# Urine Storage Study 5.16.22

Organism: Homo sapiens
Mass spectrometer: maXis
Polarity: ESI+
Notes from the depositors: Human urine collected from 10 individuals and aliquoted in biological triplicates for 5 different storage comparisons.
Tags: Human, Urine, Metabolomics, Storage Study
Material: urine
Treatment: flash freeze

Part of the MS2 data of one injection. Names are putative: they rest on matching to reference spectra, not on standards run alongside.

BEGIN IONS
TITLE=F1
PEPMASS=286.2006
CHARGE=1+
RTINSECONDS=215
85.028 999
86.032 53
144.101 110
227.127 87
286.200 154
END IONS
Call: Ion formula C15H28NO4+; adduct and structure open.
Peaks:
  286.200: C15H28NO4+ (precursor)
  227.127: C12H19O4+ loss of C3H9N
  144.101: C7H14NO2+ loss of C8H14O2
  85.028: C4H5O2+

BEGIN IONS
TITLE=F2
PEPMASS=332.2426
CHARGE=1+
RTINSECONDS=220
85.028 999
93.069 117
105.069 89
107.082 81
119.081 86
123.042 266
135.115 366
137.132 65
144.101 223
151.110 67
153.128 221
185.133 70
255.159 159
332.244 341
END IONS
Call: [M+H]+ of CAR 10:0;O, C17H33NO5 (rule-based lipid annotation). Only the carbons, unsaturation and extra oxygens of the chain are known.
Peaks:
  332.244: C17H34NO5+ (precursor)
  255.159: C14H23O4+ loss of C3H11NO
  151.110: C10H15O+ loss of C7H19NO4
  144.101: C7H14NO2+ loss of C10H20O3
  137.132: C10H17+ loss of C7H17NO5
  135.115: C10H15+ loss of C7H19NO5
  123.042: C7H7O2+
  105.069: C8H9+
  93.069: C7H9+
  85.028: C4H5O2+

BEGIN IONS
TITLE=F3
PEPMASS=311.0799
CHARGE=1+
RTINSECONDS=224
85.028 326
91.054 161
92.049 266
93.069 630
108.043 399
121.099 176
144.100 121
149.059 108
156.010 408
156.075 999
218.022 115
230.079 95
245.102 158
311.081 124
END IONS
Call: C12H14N4O4S, [M+H]+: Sulfadimethoxine or an isomer (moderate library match). COc1cc(NS(=O)(=O)c2ccc(N)cc2)nc(OC)n1 The isomer Sulfadoxine (COc1ncnc(NS(=O)(=O)c2ccc(N)cc2)c1OC) fits about as well.
Peaks:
  311.081: C12H15N4O4S+ (precursor)
  245.102: C12H13N4O2+ loss of H2O2S
  218.022: C6H8N3O4S+ loss of C6H7N
  156.075: C6H10N3O2+ loss of C6H5NO2S
  156.010: C6H6NO2S+ loss of C6H9N3O2
  108.043: C6H6NO+
  92.049: C6H6N+

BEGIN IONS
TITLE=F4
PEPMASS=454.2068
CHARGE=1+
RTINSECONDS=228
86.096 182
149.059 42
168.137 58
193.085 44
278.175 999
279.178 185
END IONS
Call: Likely formula C22H31NO9 ([M+H]+, ion C22H32NO9+).
Structure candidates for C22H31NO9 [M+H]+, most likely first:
  O=C(O)C1OC(Oc2cc(CCCCC(=O)N3CCCCC3)ccc2O)C(O)C(O)C1O (in silico): 12%
  O=C(O)C1OC(Oc2ccc(CCCCC(=O)N3CCCCC3)cc2O)C(O)C(O)C1O (in silico): 10%
  not listed: 78%
Peaks:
  278.175: C16H24NO3+ loss of C6H8O6
  193.085: C11H13O3+
  168.137: C10H18NO+
  149.059: C9H9O2+
  86.096: C5H12N+

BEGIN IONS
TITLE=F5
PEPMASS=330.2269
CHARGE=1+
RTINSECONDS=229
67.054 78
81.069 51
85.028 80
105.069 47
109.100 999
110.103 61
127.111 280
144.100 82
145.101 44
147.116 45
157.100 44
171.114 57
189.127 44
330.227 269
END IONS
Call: Ion formula C17H32NO5+; adduct and structure open.
Peaks:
  330.227: C17H32NO5+ (precursor)
  171.114: C13H15+ loss of C4H17NO5
  157.100: C12H13+ loss of C5H19NO5
  147.116: C11H15+ loss of C6H17NO5
  144.100: C7H14NO2+ loss of C10H18O3
  127.111: C8H15O+
  109.100: C8H13+
  105.069: C8H9+
  85.028: C4H5O2+
  81.069: C6H9+
  67.054: C5H7+

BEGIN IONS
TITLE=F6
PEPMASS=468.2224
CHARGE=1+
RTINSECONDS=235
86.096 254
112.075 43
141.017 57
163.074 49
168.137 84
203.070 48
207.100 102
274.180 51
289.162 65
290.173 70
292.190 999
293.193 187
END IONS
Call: Likely formula C23H33NO9 ([M+H]+, ion C23H34NO9+).
Structure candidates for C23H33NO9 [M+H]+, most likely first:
  COc1cc(CCCCC(=O)N2CCCCC2)ccc1OC1OC(C(=O)O)C(O)C(O)C1O (in silico): 20%
  not listed: 80%
Peaks:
  292.190: C17H26NO3+ loss of C6H8O6
  290.173: C17H24NO3+ loss of C6H10O6
  289.162: C14H25O6+ loss of C9H9NO3
  207.100: C12H15O3+
  203.070: C12H11O3+
  168.137: C10H18NO+
  163.074: C10H11O2+
  141.017: C6H5O4+
  112.075: C6H10NO+
  86.096: C5H12N+

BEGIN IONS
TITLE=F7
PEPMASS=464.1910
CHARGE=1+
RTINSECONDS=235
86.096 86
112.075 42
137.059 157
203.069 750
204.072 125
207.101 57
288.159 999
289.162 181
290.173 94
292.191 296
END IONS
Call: Likely formula C23H29NO9 ([M+H]+, ion C23H30NO9+).
Structure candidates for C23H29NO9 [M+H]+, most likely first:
  COc1cc(C=CC=CC(=O)N2CCCCC2)ccc1OC1OC(C(=O)O)C(O)C(O)C1O (in silico): 22%
  not listed: 78%
Peaks:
  290.173: C17H24NO3+ loss of C6H6O6
  288.159: C17H22NO3+ loss of C6H8O6
  207.101: C12H15O3+
  203.069: C12H11O3+
  137.059: C8H9O2+
  112.075: C6H10NO+
  86.096: C5H12N+

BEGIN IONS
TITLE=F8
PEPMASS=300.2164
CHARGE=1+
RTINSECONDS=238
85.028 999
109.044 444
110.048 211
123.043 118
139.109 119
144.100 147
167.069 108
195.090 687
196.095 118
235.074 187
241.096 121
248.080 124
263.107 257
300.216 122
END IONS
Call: CAR 9:1, C16H29NO4, [M+H]+; acylcarnitine by its class-specific fragments. The chain is known only by its carbons and double bonds.
Peaks:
  300.216: C16H30NO4+ (precursor)
  144.100: C7H14NO2+ loss of C9H16O2
  123.043: C7H7O2+ loss of C9H23NO2
  85.028: C4H5O2+

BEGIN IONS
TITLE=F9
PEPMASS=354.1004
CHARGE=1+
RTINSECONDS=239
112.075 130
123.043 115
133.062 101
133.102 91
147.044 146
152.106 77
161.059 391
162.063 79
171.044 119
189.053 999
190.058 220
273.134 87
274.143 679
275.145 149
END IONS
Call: Likely formula C16H19NO6S ([M+H]+, ion C16H20NO6S+).
Structure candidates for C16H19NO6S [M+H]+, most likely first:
  O=C(C=CC=Cc1ccc(O)c(OS(=O)(=O)O)c1)N1CCCCC1 (in silico): 8%
  O=C(C=CC=Cc1ccc(OS(=O)(=O)O)c(O)c1)N1CCCCC1 (in silico): 7%
  not listed: 85%
Peaks:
  274.143: C16H20NO3+ loss of SO3
  189.053: C11H9O3+ loss of C5H11NO3S
  161.059: C10H9O2+ loss of C6H11NO4S
  152.106: C9H14NO+
  147.044: C9H7O2+
  123.043: C7H7O2+
  112.075: C6H10NO+

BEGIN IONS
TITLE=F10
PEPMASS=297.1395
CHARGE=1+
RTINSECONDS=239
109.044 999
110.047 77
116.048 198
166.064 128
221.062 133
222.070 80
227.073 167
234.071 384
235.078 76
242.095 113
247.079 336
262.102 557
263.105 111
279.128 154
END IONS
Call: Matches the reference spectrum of Didesmethyl-citalopram. Formula C18H17FN2O, ion [M+H]+, structure N#Cc1ccc2c(c1)COC2(CCCN)c1ccc(F)cc1.
Peaks:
  279.128: C18H16FN2+ loss of H2O
  262.102: C18H13FN+ loss of H2O + NH3
  247.079: C17H10FN+•
  242.095: C15H13FNO+ loss of C3H5N
  234.071: C16H9FN+ loss of C2H9NO
  227.073: C14H10FNO+•
  222.070: C15H9FN+ loss of C3H9NO
  221.062: C15H8FN+•
  166.064: C12H8N+ loss of C6H10FNO
  116.048: C8H6N+ loss of C10H12FNO
  109.044: C7H6F+ fluorobenzyl

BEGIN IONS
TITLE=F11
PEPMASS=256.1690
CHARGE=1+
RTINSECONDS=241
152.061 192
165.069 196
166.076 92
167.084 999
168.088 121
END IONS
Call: Ion formula C17H22NO+; adduct and structure open.
Peaks:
  167.084: C13H11+ loss of C4H11NO
  152.061: C12H8+•

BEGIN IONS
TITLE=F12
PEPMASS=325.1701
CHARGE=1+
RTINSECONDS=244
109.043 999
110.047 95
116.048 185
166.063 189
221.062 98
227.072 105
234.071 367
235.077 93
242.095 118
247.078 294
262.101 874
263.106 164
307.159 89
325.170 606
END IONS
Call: Neutral formula C20H21FN2O ([M+H]+); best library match Citalopram, SMILES CN(C)CCCC1(c2ccc(F)cc2)OCc2cc(C#N)ccc21.
Peaks:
  325.170: C20H22FN2O+ (precursor)
  307.159: C20H20FN2+ loss of H2O
  262.101: C18H13FN+ loss of C2H9NO
  247.078: C17H10FN+•
  242.095: C15H13FNO+ loss of C5H9N
  227.072: C14H10FNO+•
  166.063: C12H8N+ loss of C8H14FNO
  116.048: C8H6N+
  109.043: C7H6F+ fluorobenzyl

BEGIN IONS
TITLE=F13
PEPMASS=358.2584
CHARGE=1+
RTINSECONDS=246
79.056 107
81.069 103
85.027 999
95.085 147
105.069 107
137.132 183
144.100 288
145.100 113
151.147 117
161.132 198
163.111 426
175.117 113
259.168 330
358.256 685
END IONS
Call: [M+H]+ of CAR 12:1;O, C19H35NO5 (rule-based lipid annotation). The places of the oxygens and of any double bond are not determined.
Peaks:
  358.256: C19H36NO5+ (precursor)
  259.168: C17H23O2+ loss of C2H13NO3
  163.111: C11H15O+ loss of C8H21NO4
  161.132: C12H17+ loss of C7H19NO5
  151.147: C11H19+
  145.100: C11H13+
  144.100: C7H14NO2+
  137.132: C10H17+
  105.069: C8H9+
  95.085: C7H11+
  85.027: C4H5O2+
  81.069: C6H9+

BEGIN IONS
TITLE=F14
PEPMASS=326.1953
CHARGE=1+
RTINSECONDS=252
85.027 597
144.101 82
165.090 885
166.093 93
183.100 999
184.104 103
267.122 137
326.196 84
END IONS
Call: CAR 10:3;O, C17H27NO5, [M+H]+; acylcarnitine by its class-specific fragments.
Peaks:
  326.196: C17H28NO5+ (precursor)
  267.122: C14H19O5+ loss of C3H9N
  183.100: C10H15O3+ loss of C7H13NO2
  165.090: C10H13O2+ loss of C7H15NO3
  144.101: C7H14NO2+ loss of C10H14O3
  85.027: C4H5O2+

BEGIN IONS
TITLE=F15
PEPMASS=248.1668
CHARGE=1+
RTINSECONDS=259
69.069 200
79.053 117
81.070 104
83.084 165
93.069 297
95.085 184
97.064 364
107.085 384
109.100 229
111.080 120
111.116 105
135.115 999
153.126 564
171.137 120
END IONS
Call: Ion formula C12H26NO2S+; adduct and structure open. This ion alone may not settle the call.
Peaks:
  171.137: C10H19O2+ loss of C2H7NS
  153.126: C10H17O+ loss of C2H9NOS
  135.115: C10H15+ loss of C2H11NO2S
  111.116: C8H15+ loss of C4H11NO2S
  111.080: C7H11O+ loss of C5H15NOS
  109.100: C8H13+ loss of C4H13NO2S
  107.085: C8H11+ loss of C4H15NO2S
  97.064: C6H9O+ loss of C6H17NOS
  95.085: C7H11+ loss of C5H15NO2S
  93.069: C7H9+ loss of C5H17NO2S
  83.084: C6H11+ loss of C6H15NO2S
  81.070: C6H9+ loss of C6H17NO2S
  79.053: C6H7+ loss of C6H19NO2S
  69.069: C5H9+ loss of C7H17NO2S

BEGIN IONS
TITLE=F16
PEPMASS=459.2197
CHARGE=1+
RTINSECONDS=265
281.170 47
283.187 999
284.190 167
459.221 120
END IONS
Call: Likely formula C20H36O10 ([M+Na]+, ion C20H36NaO10+).
Peaks:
  459.221: C20H36NaO10+ (precursor)
  281.170: C14H26NaO4+ loss of C6H10O6

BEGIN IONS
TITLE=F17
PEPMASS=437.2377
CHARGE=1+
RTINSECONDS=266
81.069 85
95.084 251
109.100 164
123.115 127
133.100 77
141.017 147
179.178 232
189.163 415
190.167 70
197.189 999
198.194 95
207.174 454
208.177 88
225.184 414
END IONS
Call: Likely formula C20H36O10 ([M+H]+, ion C20H37O10+).
Peaks:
  225.184: C14H25O2+
  207.174: C14H23O+
  197.189: C13H25O+
  189.163: C14H21+
  179.178: C13H23+
  141.017: C6H5O4+
  133.100: C10H13+
  123.115: C9H15+
  109.100: C8H13+
  95.084: C7H11+
  81.069: C6H9+

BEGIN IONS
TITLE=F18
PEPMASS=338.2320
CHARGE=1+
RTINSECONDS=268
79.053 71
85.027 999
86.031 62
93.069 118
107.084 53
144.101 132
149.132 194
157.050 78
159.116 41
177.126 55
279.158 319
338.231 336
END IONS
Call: Level 3: CAR 12:3 | C19H31NO4 | [M+H]+.
Peaks:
  338.231: C19H32NO4+ (precursor)
  279.158: C16H23O4+ loss of C3H9N
  177.126: C12H17O+ loss of C7H15NO3
  159.116: C12H15+ loss of C7H17NO4
  149.132: C11H17+ loss of C8H15NO4
  144.101: C7H14NO2+ loss of C12H18O2
  107.084: C8H11+
  93.069: C7H9+
  85.027: C4H5O2+
  79.053: C6H7+

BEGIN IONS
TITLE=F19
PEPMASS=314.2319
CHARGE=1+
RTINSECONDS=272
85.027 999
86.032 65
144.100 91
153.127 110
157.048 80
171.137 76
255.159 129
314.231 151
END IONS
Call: [M+H]+ of CAR 10:1, C17H31NO4 (rule-based lipid annotation).
Peaks:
  314.231: C17H32NO4+ (precursor)
  171.137: C10H19O2+ loss of C7H13NO2
  157.048: C7H9O4+ loss of C10H23N
  144.100: C7H14NO2+ loss of C10H18O2
  85.027: C4H5O2+

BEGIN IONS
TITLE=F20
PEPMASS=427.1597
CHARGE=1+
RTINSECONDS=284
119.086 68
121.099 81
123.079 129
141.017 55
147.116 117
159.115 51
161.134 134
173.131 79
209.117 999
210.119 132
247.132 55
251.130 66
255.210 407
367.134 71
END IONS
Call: Ion formula C20H27O10+; adduct and structure open.
Peaks:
  367.134: C18H23O8+ loss of C2H4O2
  247.132: C15H19O3+ loss of C5H8O7
  209.117: C12H17O3+
  173.131: C13H17+
  159.115: C12H15+
  147.116: C11H15+
  141.017: C6H5O4+
  123.079: C8H11O+

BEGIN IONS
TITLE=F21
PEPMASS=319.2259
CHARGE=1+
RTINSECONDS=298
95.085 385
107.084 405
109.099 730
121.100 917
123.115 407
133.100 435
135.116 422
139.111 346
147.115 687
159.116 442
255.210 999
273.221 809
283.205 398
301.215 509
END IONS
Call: Likely formula C20H30O3 ([M+H]+, ion C20H31O3+). Likely class: Prenol lipids.
Structure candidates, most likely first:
  Isosteviol, CC12CCC3C(CCC4C(C)(C(=O)O)CCCC34C)(CC1=O)C2 as [M+H]+: 23%
  Steviol, C=C1CC23CCC4C(C)(C(=O)O)CCCC4(C)C2CCC1(O)C3 as [M+H]+: 12%
  C=C1CCC2C(C)(C(=O)O)CCCC2(C)C1CCC(=CCO)CO as [M+H-H2O]+: 8%
  not listed: 57%
Peaks:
  301.215: C20H29O2+ loss of H2O
  283.205: C20H27O+ loss of 2 H2O
  255.210: C19H27+ loss of CH2O2 + H2O
  159.116: C12H15+ loss of C8H16O3
  147.115: C11H15+ loss of C9H16O3
  139.111: C9H15O+ loss of C11H16O2
  135.116: C10H15+ loss of C10H16O3
  133.100: C10H13+ loss of C10H18O3
  123.115: C9H15+ loss of C11H16O3
  121.100: C9H13+ loss of C11H18O3
  109.099: C8H13+
  107.084: C8H11+
  95.085: C7H11+

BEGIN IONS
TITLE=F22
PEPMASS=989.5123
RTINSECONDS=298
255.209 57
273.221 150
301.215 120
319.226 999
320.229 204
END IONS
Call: No confident match or formula.

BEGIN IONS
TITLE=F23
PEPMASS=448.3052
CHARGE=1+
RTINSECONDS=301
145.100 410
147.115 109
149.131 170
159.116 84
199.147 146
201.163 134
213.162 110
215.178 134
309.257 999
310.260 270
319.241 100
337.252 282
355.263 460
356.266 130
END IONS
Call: Ion formula C26H42NO5+; adduct and structure open.
Peaks:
  319.241: C24H31+ loss of C2H11NO5
  309.257: C23H33+ loss of C3H9NO5
  215.178: C16H23+
  213.162: C16H21+
  201.163: C15H21+
  199.147: C15H19+
  159.116: C12H15+
  149.131: C11H17+
  147.115: C11H15+
  145.100: C11H13+

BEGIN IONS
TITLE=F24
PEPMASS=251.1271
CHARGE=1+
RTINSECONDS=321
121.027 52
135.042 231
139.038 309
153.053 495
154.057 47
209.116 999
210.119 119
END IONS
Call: Likely formula C14H18O4 ([M+H]+, ion C14H19O4+).
Peaks:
  209.116: C12H17O3+ loss of C2H2O
  153.053: C8H9O3+ loss of C6H10O
  139.038: C7H7O3+ loss of C7H12O
  135.042: C8H7O2+ loss of C6H12O2
  121.027: C7H5O2+ loss of C7H14O2

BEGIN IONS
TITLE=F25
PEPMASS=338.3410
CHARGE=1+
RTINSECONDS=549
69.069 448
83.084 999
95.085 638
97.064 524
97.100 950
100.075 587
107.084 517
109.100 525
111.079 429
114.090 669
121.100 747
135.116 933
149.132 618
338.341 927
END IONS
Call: Ion formula C22H44NO+; adduct and structure open.
Peaks:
  338.341: C22H44NO+ (precursor)
  149.132: C11H17+ loss of C11H27NO
  135.116: C10H15+
  121.100: C9H13+
  114.090: C6H12NO+
  111.079: C7H11O+
  109.100: C8H13+
  107.084: C8H11+
  100.075: C5H10NO+
  97.100: C7H13+
  97.064: C6H9O+
  95.085: C7H11+
  83.084: C6H11+
  69.069: C5H9+

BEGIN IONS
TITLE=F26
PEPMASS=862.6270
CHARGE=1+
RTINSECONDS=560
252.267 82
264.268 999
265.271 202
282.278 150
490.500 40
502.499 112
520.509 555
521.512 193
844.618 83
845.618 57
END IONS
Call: Lipid Hex2Cer 18:1;O2/16:0 (C46H87NO13, [M+H]+), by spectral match. Double-bond positions are not determined.
Peaks:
  282.278: C18H36NO+
  264.268: C18H34N+
  252.267: C17H34N+
